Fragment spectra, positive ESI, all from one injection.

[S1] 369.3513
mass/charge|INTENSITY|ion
67.055|2663|C5H7+
69.070|2763|C5H9+
81.070|6015|C6H9+
93.070|2617|C7H9+
95.086|6401|C7H11+
109.101|4006|C8H13+
135.117|2678|C10H15+
147.117|5903|C11H15+
161.132|3535|C12H17+
369.351|9999|precursor
What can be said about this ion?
Ion formula C27H45+; adduct and structure open. Likely class: Steroids and steroid derivatives. tR 55 s.

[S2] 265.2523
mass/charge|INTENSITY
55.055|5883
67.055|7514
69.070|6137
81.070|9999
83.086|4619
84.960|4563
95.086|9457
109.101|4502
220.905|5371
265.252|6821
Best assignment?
Unassigned. tR 62 s.

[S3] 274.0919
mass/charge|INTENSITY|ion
60.045|2149|C2H6NO+
84.960|5483|
97.065|2096|C6H9O+
121.028|9999|C7H5O2+
158.927|2101|
167.034|3796|C8H7O4+
197.044|2993|
232.927|2245|
234.951|2372|
274.091|5273|precursor
What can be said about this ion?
Ion formula C11H16NO7+; adduct and structure open. May be an in-source fragment. tR 72 s.

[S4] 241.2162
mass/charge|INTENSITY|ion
55.055|5273|C4H7+
57.071|6655|C4H9+
67.055|8329|C5H7+
69.071|7314|C5H9+
81.070|9999|C6H9+
83.086|4455|C6H11+
93.070|4936|C7H9+
95.086|7670|C7H11+
194.943|7587|
241.216|4375|precursor
Annotation?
Ion formula C15H29O2+; adduct and structure open. tR 73 s.

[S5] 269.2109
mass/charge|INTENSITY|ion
55.055|5742|C4H7+
57.071|6557|C4H9+
67.055|6235|C5H7+
69.070|6376|C5H9+
81.070|9306|C6H9+
93.070|4992|C7H9+
95.086|9999|C7H11+
216.891|8066|
244.885|8266|
251.200|4973|C16H27O2+ loss of H2O
What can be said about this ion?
Ion formula C16H29O3+; adduct and structure open. tR 82 s.

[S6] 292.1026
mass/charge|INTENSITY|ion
60.045|3138|C2H6NO+
67.055|3280|C5H7+
81.070|5432|C6H9+
84.960|6932|
91.055|2679|C7H7+
121.028|9999|C7H5O2+
167.034|7131|C8H7O4+
267.882|5789|
274.092|9417|C11H16NO7+ loss of H2O
292.101|3193|precursor
Best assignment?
Ion formula C11H18NO8+; adduct and structure open. tR 85 s.

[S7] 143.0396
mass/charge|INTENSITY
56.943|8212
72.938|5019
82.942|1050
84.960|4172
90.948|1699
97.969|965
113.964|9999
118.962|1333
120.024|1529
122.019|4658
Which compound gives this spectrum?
No confident match or formula. tR 85 s.

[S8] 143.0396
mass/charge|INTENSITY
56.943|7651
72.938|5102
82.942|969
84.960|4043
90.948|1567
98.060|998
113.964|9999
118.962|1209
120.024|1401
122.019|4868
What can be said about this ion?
No annotation. tR 96 s.

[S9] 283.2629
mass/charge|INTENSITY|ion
55.055|5825|C4H7+
57.071|9999|C4H9+
67.055|4497|C5H7+
69.070|9330|C5H9+
71.086|5336|C5H11+
81.070|6991|C6H9+
83.086|6982|C6H11+
95.086|7885|C7H11+
97.102|5537|C7H13+
121.101|4306|C9H13+
Best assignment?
Lipid FA 18:1 (C18H34O2, [M+H]+), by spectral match. tR 100 s.

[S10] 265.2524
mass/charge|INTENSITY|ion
55.055|4995|C4H7+
67.055|5786|C5H7+
69.070|7216|C5H9+
81.070|9647|C6H9+
83.086|4892|C6H11+
95.086|9999|C7H11+
109.101|5439|C8H13+
121.101|5263|C9H13+
247.242|4868|C18H31+ loss of H2O
265.252|7602|precursor
Identity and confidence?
Ion formula C18H33O+; adduct and structure open. Likely class: Fatty Acyls. tR 105 s.

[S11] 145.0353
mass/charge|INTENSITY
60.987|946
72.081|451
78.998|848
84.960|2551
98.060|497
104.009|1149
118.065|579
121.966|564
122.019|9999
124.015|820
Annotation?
No annotation. tR 123 s.

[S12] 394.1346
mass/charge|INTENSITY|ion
57.071|1646|C4H9+
70.066|912|C4H8N+
71.086|1781|C5H11+
136.062|1957|
149.023|9999|C8H5O3+
150.027|5099|
151.028|955|
167.034|1024|C8H7O4+
179.034|1006|C9H7O4+
316.102|1388|
Best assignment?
Ion formula C15H24NO11+; adduct and structure open. tR 130 s.

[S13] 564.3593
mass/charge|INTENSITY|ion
70.066|1817|
84.081|1383|
86.097|646|
87.045|1363|C4H7O2+
89.060|9999|C4H9O2+
110.072|627|
133.086|5302|C6H13O3+
136.062|1047|
177.112|1797|C8H17O4+
547.333|1170|C24H51O13+ loss of NH3
What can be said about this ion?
Ion formula C24H54NO13+; adduct and structure open. tR 135 s.

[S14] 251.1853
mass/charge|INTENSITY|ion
57.034|720|C3H5O+
59.050|9999|C3H7O+
60.053|327|
67.055|409|C5H7+
69.071|320|
81.070|570|C6H9+
93.070|389|
95.086|514|C7H11+
117.091|1755|C6H13O2+
226.922|259|
What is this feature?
Likely formula C12H26O5 ([M+H]+, ion C12H27O5+). Likely class: Organooxygen compounds. tR 137 s.
Structure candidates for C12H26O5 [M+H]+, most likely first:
Tetrapropylene glycol, CC(O)COC(C)COC(C)COC(C)CO: 0.48
CC(O)COCC(C)OC(C)COCC(C)O: 0.05
1-[2-[2-(2-hydroxypropoxy)propoxy]propoxy]propan-2-ol, CC(O)COCC(C)OCC(C)OCC(C)O: 0.04
CC(O)COC(C)COCC(C)OCC(C)O: 0.04
other: 0.39

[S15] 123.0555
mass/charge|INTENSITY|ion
67.055|82|
78.034|153|C5H4N+ loss of CH3NO
80.050|1825|C5H6N+ loss of HNCO
81.053|99|
81.070|116|
83.061|100|
95.049|185|
96.045|649|C5H6NO+ loss of HCN
106.029|163|C6H4NO+ loss of NH3
123.055|9999|precursor
Which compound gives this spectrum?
[M+H]+ of Nicotinamide (C6H6N2O); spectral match. NC(=O)c1cccnc1 Alternative with the same formula: Isonicotinamide (NC(=O)c1ccncc1). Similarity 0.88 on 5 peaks. tR 148 s.

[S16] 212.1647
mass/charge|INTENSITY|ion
55.055|3662|C4H7+
67.055|7284|C5H7+
69.070|5844|C5H9+
79.055|4519|C6H7+
81.070|9999|C6H9+
88.076|4140|
93.070|6230|C7H9+
95.086|6127|C7H11+
107.086|4150|C8H11+
149.132|4150|C11H17+ loss of CH5NO2
What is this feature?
Ion formula C12H22NO2+; adduct and structure open. tR 149 s.

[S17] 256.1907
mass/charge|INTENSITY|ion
55.055|5549|C4H7+
57.071|9173|C4H9+
67.055|9061|C5H7+
69.070|9999|C5H9+
79.055|4820|C6H7+
81.070|8974|C6H9+
83.086|5617|C6H11+
93.070|6972|C7H9+
95.086|9183|C7H11+
140.068|5889|
Best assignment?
Ion formula C14H26NO3+; adduct and structure open. tR 149 s.

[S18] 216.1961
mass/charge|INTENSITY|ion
55.055|9999|C4H7+
67.055|4408|C5H7+
69.070|8064|C5H9+
81.070|8191|C6H9+
83.086|8732|C6H11+
95.086|6882|C7H11+
97.101|5168|C7H13+
163.148|7585|C12H19+ loss of 2 H2O + NH3
176.972|5457|
181.159|5277|C12H21O+ loss of H2O + NH3
Which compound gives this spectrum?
Ion formula C12H26NO2+; adduct and structure open. tR 149 s.

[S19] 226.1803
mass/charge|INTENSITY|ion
55.055|3789|C4H7+
67.055|2925|C5H7+
69.070|3613|C5H9+
81.070|5122|C6H9+
83.086|4133|C6H11+
95.086|4321|C7H11+
107.086|2479|C8H11+
163.148|2593|C12H19+ loss of CH5NO2
180.175|5097|C12H22N+ loss of CH2O2
226.180|9999|precursor
What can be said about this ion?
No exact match. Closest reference: FA 13:1;O2 ([M+H-H2O]+ 227.1642), shifted by -0.9840 (+HN -O). (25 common, 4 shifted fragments) Ion formula C13H24NO2+. Most simply O replaced by NH (such as acid to amide), position undetermined. The scaffold is a hypothesis. tR 151 s.

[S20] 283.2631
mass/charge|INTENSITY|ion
55.055|7255|C4H7+
57.071|9462|C4H9+
67.055|7436|C5H7+
69.070|9037|C5H9+
79.055|5805|C6H7+
81.070|9560|C6H9+
83.086|6352|C6H11+
93.070|6152|C7H9+
95.086|9999|C7H11+
265.179|5156|
What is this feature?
Level 3: C18H34O2 | [M+H]+ | FA 18:1 or isomer. The chain is known only by its carbons and double bonds. tR 152 s.

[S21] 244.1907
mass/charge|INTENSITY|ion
55.055|1582|C4H7+
69.070|1355|C5H9+
81.070|2276|C6H9+
83.086|1815|C6H11+
95.086|1813|C7H11+
107.086|1130|C8H11+
163.148|1211|C12H19+ loss of CH7NO3
180.175|1650|C12H22N+ loss of CH2O2 + H2O
226.180|9999|C13H24NO2+ loss of H2O
227.183|1282|
Which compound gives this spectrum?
Likely formula C13H25NO3 ([M+H]+, ion C13H26NO3+). Likely class: Fatty Acyls. tR 152 s.
Structure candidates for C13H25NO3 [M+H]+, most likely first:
13-amino-13-oxotridecanoic acid, NC(=O)CCCCCCCCCCCC(=O)O (in silico): 0.21
other: 0.79

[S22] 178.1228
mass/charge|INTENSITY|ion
56.965|3447|
58.066|2619|C3H8N+
79.055|1341|C6H7+ loss of C5H9NO
81.070|1206|C6H9+ loss of C5H7NO
91.055|5224|C7H7+ loss of C4H9NO
93.070|1191|C7H9+ loss of C4H7NO
95.086|1180|C7H11+ loss of C4H5NO
107.049|1282|C7H7O+ loss of C4H9N
119.049|6313|C8H7O+ loss of C3H9N
178.122|9999|precursor
Best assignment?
Ion formula C11H16NO+; adduct and structure open. tR 153 s.
Structure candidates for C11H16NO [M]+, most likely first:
(2-formylphenyl)methyl-trimethylazanium, C[N+](C)(C)Cc1ccccc1C=O: 0.30
(4-formylphenyl)methyl-trimethylazanium, C[N+](C)(C)Cc1ccc(C=O)cc1: 0.03
(3-formylphenyl)methyl-trimethylazanium, C[N+](C)(C)Cc1cccc(C=O)c1: 0.03
other: 0.64

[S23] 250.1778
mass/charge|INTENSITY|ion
59.050|806|C3H7O+
67.055|590|C5H7+
79.055|582|C6H7+
81.070|850|C6H9+
91.055|494|C7H7+
93.070|616|C7H9+
95.086|704|C7H11+
105.070|541|C8H9+
248.162|422|
250.177|9999|precursor
Identity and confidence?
Ion formula C13H25NNaO2+; adduct and structure open. Another ion of the same compound would help confirm this. tR 155 s.

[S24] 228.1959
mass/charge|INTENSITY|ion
55.055|3545|C4H7+
67.055|5527|C5H7+
69.070|2795|C5H9+
81.070|5610|C6H9+
83.086|3371|C6H11+
95.086|9999|C7H11+
97.101|2272|C7H13+
109.101|5092|C8H13+
175.148|4189|C13H19+ loss of 2 H2O + NH3
193.159|2373|C13H21O+ loss of H2O + NH3
What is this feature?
Ion formula C13H26NO2+; adduct and structure open. tR 155 s.

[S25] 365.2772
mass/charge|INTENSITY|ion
57.071|577|C4H9+
95.086|458|C7H11+
126.053|2920|C4H9NNaO2+
138.055|1139|C7H8NO2+
240.232|2201|C15H30NO+
241.236|341|
262.214|1753|C15H29NNaO+
307.271|2394|C17H36N2NaO+ loss of C2H2O2
308.275|453|
365.277|9999|precursor
Best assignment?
Lauramidopropyl betaine, CCCCCCCCCCCC(=O)NCCC[N+](C)(C)CC(=O)[O-] or a close isomer (C19H38N2O3, [M+Na]+). tR 157 s.
Structure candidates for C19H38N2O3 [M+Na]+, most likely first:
Lauramidopropyl betaine, CCCCCCCCCCCC(=O)NCCC[N+](C)(C)CC(=O)[O-]: 0.93
other: 0.07

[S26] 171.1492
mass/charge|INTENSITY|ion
55.055|2402|C4H7+
72.045|8514|C3H6NO+ loss of C6H13N
83.086|2637|C6H11+ loss of C3H8N2O
89.071|8542|C3H9N2O+ loss of C6H10
92.050|2563|C6H6N+ loss of C3H13NO
93.058|3668|C6H7N+•
128.951|3401|
130.966|3127|
150.014|2223|
171.149|9999|precursor
Best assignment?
Likely formula C9H18N2O ([M+H]+, ion C9H19N2O+). tR 159 s.

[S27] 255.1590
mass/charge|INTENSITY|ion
57.071|2563|C4H9+
95.086|1730|C7H11+
109.101|3049|C8H13+
139.075|1393|C8H11O2+
149.132|1553|C11H17+
151.148|1252|C11H19+
167.143|1094|C11H19O+ loss of C3H4O3
195.138|9999|C12H19O2+ loss of C2H4O2
196.141|1154|
255.158|2152|precursor
Best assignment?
Ion formula C14H23O4+; adduct and structure open. tR 159 s.

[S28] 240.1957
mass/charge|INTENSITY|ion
55.055|3115|C4H7+
57.071|4706|C4H9+
67.055|5362|C5H7+
69.070|2773|C5H9+
79.055|2813|C6H7+
81.070|7516|C6H9+
95.086|9999|C7H11+
109.101|3848|C8H13+
121.101|3235|C9H13+
223.169|3197|C14H23O2+ loss of NH3
What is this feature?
Ion formula C14H26NO2+; adduct and structure open. tR 160 s.

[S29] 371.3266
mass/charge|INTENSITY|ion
57.071|1301|C4H9+
67.055|562|C5H7+
69.070|630|C5H9+
71.086|1003|C5H11+
81.070|706|C6H9+
95.086|914|C7H11+
109.101|488|C8H13+
184.073|657|
268.263|9999|C17H34NO+
269.266|1806|
What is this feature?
[M]+ of C21H43N2O3. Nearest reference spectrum Myristamidopropyl betaine, C(CCNC(=O)CCCCCCCCCCCCC)[N+](C)(C)CC(=O)O; the fit is partial, so an isomer is as likely. Branching and double-bond position are not determined by this spectrum. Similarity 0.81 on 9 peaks. tR 164 s.

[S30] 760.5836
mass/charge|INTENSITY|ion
60.081|569|C3H10N+
71.074|292|
86.097|3195|C5H12N+
98.984|302|
104.107|277|
125.000|2040|C2H6O4P+
184.073|9999|C5H15NO4P+
185.077|505|
Annotation?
Fragments are those of a phosphatidylcholine. Mass fits PC 34:1, C42H82NO8P, as [M+H]+. tR 165 s.

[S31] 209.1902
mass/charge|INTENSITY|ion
57.071|3835|C4H9+
83.086|2469|C6H11+
84.960|3689|
95.086|4904|C7H11+
107.086|3105|C8H11+
109.101|2705|C8H13+
125.096|3371|C8H13O+ loss of C6H12
135.117|2749|C10H15+ loss of C4H10O
153.127|4794|C10H17O+ loss of C4H8
209.190|9999|precursor
What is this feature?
Ion formula C14H25O+; adduct and structure open. tR 166 s.

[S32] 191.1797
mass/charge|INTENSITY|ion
69.070|1231|C5H9+
83.086|2070|C6H11+
91.055|1747|C7H7+
93.070|2202|C7H9+ loss of C7H14
105.070|1517|C8H9+ loss of C6H14
107.086|4162|C8H11+ loss of C6H12
119.086|2680|C9H11+ loss of C5H12
121.101|3430|C9H13+ loss of C5H10
135.117|9999|C10H15+ loss of C4H8
191.179|2976|precursor
What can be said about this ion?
Ion formula C14H23+; adduct and structure open. May be an in-source fragment. tR 167 s.

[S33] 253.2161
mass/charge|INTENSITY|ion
57.071|7812|C4H9+
67.055|6659|C5H7+
69.070|8129|C5H9+
81.070|7353|C6H9+
83.086|5976|C6H11+
93.070|4770|C7H9+
95.086|9999|C7H11+
109.101|6293|C8H13+
141.091|9154|C8H13O2+
253.216|8012|precursor
What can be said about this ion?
Ion formula C16H29O2+; adduct and structure open. tR 169 s.

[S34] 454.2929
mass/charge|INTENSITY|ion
57.071|2827|C4H9+
62.061|947|C2H8NO+
67.055|928|C5H7+
71.086|2115|C5H11+
81.070|942|C6H9+
85.102|1033|C6H13+
95.086|1533|C7H11+
184.073|1697|C5H15NO4P+
313.273|9999|C19H37O3+
314.277|2127|
Best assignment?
Ion formula C21H45NO7P+; adduct and structure open. Likely class: Glycerophospholipids. tR 169 s.

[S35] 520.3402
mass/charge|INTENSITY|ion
60.081|1207|C3H10N+
67.055|606|C5H7+
81.070|585|C6H9+
86.097|4389|C5H12N+
104.107|7031|C5H14NO+
125.000|2741|C2H6O4P+
184.073|9999|C5H15NO4P+
185.077|513|
502.331|471|C26H49NO6P+ loss of H2O
520.339|1830|precursor
Identity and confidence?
Lipid: LPC 18:2 (C26H50NO7P, [M+H]+). tR 169 s.

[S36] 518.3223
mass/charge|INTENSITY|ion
57.071|601|C4H9+
60.081|663|C3H10N+
86.097|3174|C5H12N+
104.107|9999|C5H14NO+
125.000|707|
146.982|1321|C2H5NaO4P+
184.073|2717|
459.248|2693|C21H41NaO7P+ loss of C3H9N
460.251|621|
518.321|2256|precursor
What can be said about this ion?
LPC 16:0, C24H50NO7P, [M+Na]+ (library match). Class: lysophosphatidylcholine. tR 170 s.

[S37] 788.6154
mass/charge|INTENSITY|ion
60.081|644|C3H10N+
71.074|341|
86.097|3132|C5H12N+
98.984|346|
104.107|254|
125.000|2097|C2H6O4P+
184.073|9999|C5H15NO4P+
185.077|602|
What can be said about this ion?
Level 3: PC 36:1 | C44H86NO8P | [M+H]+. tR 171 s.

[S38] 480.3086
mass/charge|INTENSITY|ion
55.055|1687|C4H7+
67.055|1599|C5H7+
69.071|2219|C5H9+
81.070|1859|C6H9+
86.097|2147|C5H12N+
95.086|1871|C7H11+
184.073|2069|C5H15NO4P+
339.289|9999|C21H39O3+
340.292|2353|
341.304|1654|
Annotation?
Ion formula C23H47NO7P+; adduct and structure open. tR 171 s.

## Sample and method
Instrument: Q Exactive
Method: C8 column, positive mode, Q Exactive
Run type: blank
Dataset: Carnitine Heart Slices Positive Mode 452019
